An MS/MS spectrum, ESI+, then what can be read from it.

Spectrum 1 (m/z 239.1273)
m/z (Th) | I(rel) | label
95.090 | 87 | 
97.104 | 108 | 
105.035 | 115 | C7H5O+
157.119 | 87 | 
163.074 | 999 | C10H11O2+
164.068 | 16 | 
165.084 | 48 | 
Assignment: Ion C13H19O4+, likely [M+H]+ of C13H18O4; structure open. Class: Benzene and substituted derivatives. Confidence 0.97. Eluted at 4.0 min.

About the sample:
MS platform: maXis
Run type: blank
Dataset: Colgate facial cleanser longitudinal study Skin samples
